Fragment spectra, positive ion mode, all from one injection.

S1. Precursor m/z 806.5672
+++, 30-100%: 665.5502 [C44H73O4+],806.5685 [C46H81NO8P+ precursor]
++, 5-30%: 184.0732 [C5H15NO4P+]
The ion is C46H81NO8P+. Class: Glycerophospholipids. RT 432 s.

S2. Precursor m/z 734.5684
+++, 30-100%: 734.5693 [C40H81NO8P+ precursor]
++, 5-30%: 184.0731 [C5H15NO4P+],389.3036 [C25H41O3+],593.5499 [C38H73O4+],717.5464 [C40H78O8P+ (loss of NH3)]
+, 0-5%: 311.2368,385.2713,387.2872 [C25H39O3+],699.5275 [C40H76O7P+ (loss of H2O + NH3)]
The ion is C40H81NO8P+. Class: Glycerophospholipids. RT 449 s.

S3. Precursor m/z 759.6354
+++, 30-100%: 184.0730 [C5H15NO4P+],759.6348 [C43H88N2O6P+ precursor]
++, 5-30%: 741.6277 [C43H86N2O5P+ (loss of H2O)]
+, 0-5%: 125.0003 [C2H6O4P+],757.2162
Level 3: SM 38:1;O2 | C43H87N2O6P | [M+H]+. RT 429 s.

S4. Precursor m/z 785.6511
+++, 30-100%: 184.0727 [C5H15NO4P+],785.6475 [C45H90N2O6P+ precursor]
++, 5-30%: 767.6411 [C45H88N2O5P+ (loss of H2O)]
+, 0-5%: 125.0001 [C2H6O4P+],644.5604,726.5148,783.1467
SM 40:2;O2, C45H89N2O6P, [M+H]+; sphingomyelin by its class-specific fragments. Sum composition; the individual chains are not resolved. RT 435 s.

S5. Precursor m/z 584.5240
+++, 30-100%: 285.2422 [C17H33O3+],311.2583 [C19H35O3+],313.2735 [C19H37O3+],339.2893 [C21H39O3+],549.4860 [C35H65O4+ (loss of H2O + NH3)]
++, 5-30%: 567.4969 [C35H67O5+ (loss of NH3)],584.5236 [C35H70NO5+ precursor]
Fragments are those of a diacylglycerol. Mass fits DG 32:1, C35H66O5, as [M+NH4]+. Sum composition; the individual chains are not resolved. RT 444 s.

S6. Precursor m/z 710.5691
+++, 30-100%: 337.2729 [C21H37O3+],693.5435 [C45H73O5+ (loss of NH3)],710.5686 [C45H76NO5+ precursor]
++, 5-30%: 321.2556 [C24H33+],339.2690 [C24H35O+],363.2901 [C23H39O3+],413.3047 [C27H41O3+],675.5296
+, 0-5%: 241.1924,387.2867 [C25H39O3+]
DG 18:2_24:6, C45H72O5, [M+NH4]+; diacylglycerol by its class-specific fragments. RT 447 s.

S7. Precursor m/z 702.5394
+++, 30-100%: 339.2882 [C21H39O3+],702.5411 [C39H77NO7P+ precursor]
++, 5-30%: 313.2705,364.2597 [C18H39NO4P+],390.2801,561.5197
+, 0-5%: 266.2824 [C18H36N+],279.2695 [C19H35O+],311.2555,462.2930
Ion C39H77NO7P+, likely [M+H]+ of C39H76NO7P; structure open. Class: Glycerophospholipids. RT 431 s.

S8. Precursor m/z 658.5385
+++, 30-100%: 337.2729 [C21H37O3+],641.5128 [C41H69O5+ (loss of NH3)],658.5385 [C41H72NO5+ precursor]
++, 5-30%: 203.1792 [C15H23+],269.2261 [C20H29+],287.2372 [C20H31O+],361.2735 [C23H37O3+],623.5028 [C41H67O4+ (loss of H2O + NH3)]
[M+NH4]+ of DG 18:2_20:4, C41H68O5 (rule-based lipid annotation). RT 431 s.

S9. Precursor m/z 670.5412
+++, 30-100%: 325.2727 [C20H37O3+],670.5399 [C42H72NO5+ precursor]
++, 5-30%: 293.2249 [C22H29+],311.2358 [C22H31O+],385.2752 [C25H37O3+],635.5052 [C42H67O4+ (loss of H2O + NH3)],653.5101 [C42H69O5+ (loss of NH3)]
+, 0-5%: 227.1779 [C17H23+]
Fragments are those of a diacylglycerol. Mass fits DG 17:1_22:6, C42H68O5, as [M+NH4]+. RT 437 s.

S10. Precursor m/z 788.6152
+++, 30-100%: 788.6133 [C44H87NO8P+ precursor]
++, 5-30%: 184.0727 [C5H15NO4P+],786.1040
+, 0-5%: 86.0977 [C5H12N+],125.0002 [C2H6O4P+],184.8569,184.9613,185.0667,185.1676,524.3710 [C26H55NO7P+]
phosphatidylcholine; PC 36:1; C44H86NO8P; [M+H]+. Sum composition; the individual chains are not resolved. RT 440 s.

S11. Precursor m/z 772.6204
+++, 30-100%: 772.6140 [C44H87NO7P+ precursor]
++, 5-30%: 184.0730 [C5H15NO4P+],631.5555
+, 0-5%: 629.5493 [C41H73O4+],630.5511
Level 3: PC O-36:2 | C44H86NO7P | [M+H]+. Sum composition; the individual chains are not resolved. RT 438 s.

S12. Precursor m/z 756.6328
+++, 30-100%: 264.2684 [C18H34N+],576.5710 [C38H74NO2+],738.6224 [C44H84NO7+ (loss of H2O)],756.6264 [C44H86NO8+ precursor]
++, 5-30%: 558.5601 [C38H72NO+],594.5807 [C38H76NO3+],615.5612
+, 0-5%: 282.2794 [C18H36NO+]
Fragments are those of a hexosylceramide. Mass fits HexCer 18:1;O2/20:0, C44H85NO8, as [M+H]+. RT 442 s.

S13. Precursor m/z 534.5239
+++, 30-100%: 264.2673 [C18H34N+],534.5228 [C35H68NO2+ precursor]
++, 5-30%: 252.2671 [C17H34N+],282.2784 [C18H36NO+],516.5123 [C35H66NO+ (loss of H2O)]
+, 0-5%: 504.5105 [C34H66NO+ (loss of CH2O)]
The ion is C35H68NO2+. RT 426 s.

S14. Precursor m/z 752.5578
+++, 30-100%: 361.2729 [C23H37O3+],392.2914 [C20H43NO4P+],611.5375 [C41H71O3+],752.5550 [C43H79NO7P+ precursor]
++, 5-30%: 203.1793 [C15H23+],269.2264 [C20H29+],294.3153 [C20H40N+],307.2997 [C21H39O+],466.3291 [C23H49NO6P+],484.2826 [C25H43NO6P+],734.5463 [C43H77NO6P+ (loss of H2O)]
Lipid PE O-38:5 (C43H78NO7P, [M+H]+); chains and positions are not fixed. RT 437 s.

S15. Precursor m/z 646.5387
+++, 30-100%: 325.2735 [C20H37O3+],629.5143 [C40H69O5+ (loss of NH3)],646.5355 [C40H72NO5+ precursor]
++, 5-30%: 269.2251 [C20H29+],287.2397,337.2716 [C21H37O3+],361.2764 [C23H37O3+],611.5010 [C40H67O4+ (loss of H2O + NH3)]
+, 0-5%: 203.1785 [C15H23+],299.2610
diacylglycerol; DG 17:1_20:4; C40H68O5; [M+NH4]+. RT 441 s.

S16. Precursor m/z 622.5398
+++, 30-100%: 325.2734 [C20H37O3+],337.2739 [C21H37O3+],587.5018 [C38H67O4+ (loss of H2O + NH3)],622.5383 [C38H72NO5+ precursor]
++, 5-30%: 323.2577 [C20H35O3+],339.2885 [C21H39O3+],605.5123 [C38H69O5+ (loss of NH3)]
Fragments are those of a diacylglycerol. Mass fits DG 17:1_18:2, C38H68O5, as [M+NH4]+. Double-bond positions are not determined. RT 444 s.

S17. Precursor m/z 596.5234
+++, 30-100%: 299.2581 [C18H35O3+],337.2738 [C21H37O3+],561.4871 [C36H65O4+ (loss of H2O + NH3)],596.5245 [C36H70NO5+ precursor]
++, 5-30%: 311.2577 [C19H35O3+],325.2718 [C20H37O3+],579.4941 [C36H67O5+ (loss of NH3)]
+, 0-5%: 313.2757 [C19H37O3+],323.2583 [C20H35O3+],339.2893 [C21H39O3+]
Fragments are those of a diacylglycerol. Mass fits DG 15:0_18:2, C36H66O5, as [M+NH4]+. RT 439 s.

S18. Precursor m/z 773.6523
+++, 30-100%: 184.0731 [C5H15NO4P+],632.5673,773.6461 [C44H90N2O6P+ precursor]
++, 5-30%: 631.5644,755.6392 [C44H88N2O5P+ (loss of H2O)]
+, 0-5%: 125.0003 [C2H6O4P+],771.1835
Fragments are those of a sphingomyelin. Mass fits SM 39:1;O2, C44H89N2O6P, as [M+H]+. RT 448 s.

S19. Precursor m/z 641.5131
+++, 30-100%: 313.2737 [C19H37O3+],641.5113 [C41H69O5+ precursor]
++, 5-30%: 293.2259 [C22H29+],311.2372 [C22H31O+],385.2742 [C25H37O3+],623.5020 [C41H67O4+ (loss of H2O)]
+, 0-5%: 227.1799 [C17H23+],269.2268 [C20H29+]
The ion is C41H69O5+. RT 447 s.

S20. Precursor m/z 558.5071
+++, 30-100%: 285.2423 [C17H33O3+],313.2740 [C19H37O3+],523.4714 [C33H63O4+ (loss of H2O + NH3)]
++, 5-30%: 541.4807 [C33H65O5+ (loss of NH3)],558.5104 [C33H68NO5+ precursor]
Lipid: DG 14:0_16:0 (C33H64O5, [M+NH4]+). RT 441 s.

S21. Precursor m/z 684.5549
+++, 30-100%: 337.2730 [C21H37O3+],387.2888 [C25H39O3+],649.5172 [C43H69O4+ (loss of H2O + NH3)],667.5281 [C43H71O5+ (loss of NH3)],684.5533 [C43H74NO5+ precursor]
++, 5-30%: 295.2415 [C22H31+],313.2517 [C22H33O+]
+, 0-5%: 311.2420,339.2884 [C21H39O3+]
diacylglycerol; DG 18:2_22:5; C43H70O5; [M+NH4]+. RT 437 s.

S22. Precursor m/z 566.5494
+++, 30-100%: 264.2691 [C18H34N+],548.5393 [C36H70NO2+ (loss of H2O)]
++, 5-30%: 252.2684 [C17H34N+],282.2792 [C18H36NO+],518.5287 [C35H68NO+ (loss of CH4O2)],530.5294 [C36H68NO+ (loss of 2 H2O)],566.5513 [C36H72NO3+ precursor]
Fragments are those of a ceramide. Mass fits Cer 18:1;O2/18:0, C36H71NO3, as [M+H]+. RT 443 s.

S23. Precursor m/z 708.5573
+++, 30-100%: 363.2891 [C23H39O3+],708.5557 [C45H74NO5+ precursor]
++, 5-30%: 361.2742 [C23H37O3+],385.2734 [C25H37O3+],387.2875 [C25H39O3+],673.5182 [C45H69O4+ (loss of H2O + NH3)],691.5231
+, 0-5%: 269.2249 [C20H29+],293.2271 [C22H29+],311.2363 [C22H31O+],365.3033 [C23H41O3+]
Level 3: DG 42:9 | C45H70O5 | [M+NH4]+. RT 434 s.

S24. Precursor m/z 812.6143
+++, 30-100%: 812.6131 [C46H87NO8P+ precursor]
++, 5-30%: 184.0726 [C5H15NO4P+],810.0244
+, 0-5%: 86.0977 [C5H12N+],125.0000 [C2H6O4P+],184.8566,184.9607,185.0709,524.3704 [C26H55NO7P+]
Lipid: PC 38:3 (C46H86NO8P, [M+H]+). RT 430 s.

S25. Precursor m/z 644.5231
+++, 30-100%: 299.2562 [C18H35O3+],627.4632
++, 5-30%: 243.2327 [C15H31O2+],293.2281 [C22H29+],297.1801,311.2338,313.2722 [C19H37O3+],371.2195,371.2448,385.2810,609.4749,609.4958
Best ion formula, uncertain: C40H70NO5+. RT 431 s.

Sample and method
Sample origin: Mus musculus
Sample: method: QTOF positive mode; material: liver; medium: high fat diet for 10 weeks; genotype: knockout
Project: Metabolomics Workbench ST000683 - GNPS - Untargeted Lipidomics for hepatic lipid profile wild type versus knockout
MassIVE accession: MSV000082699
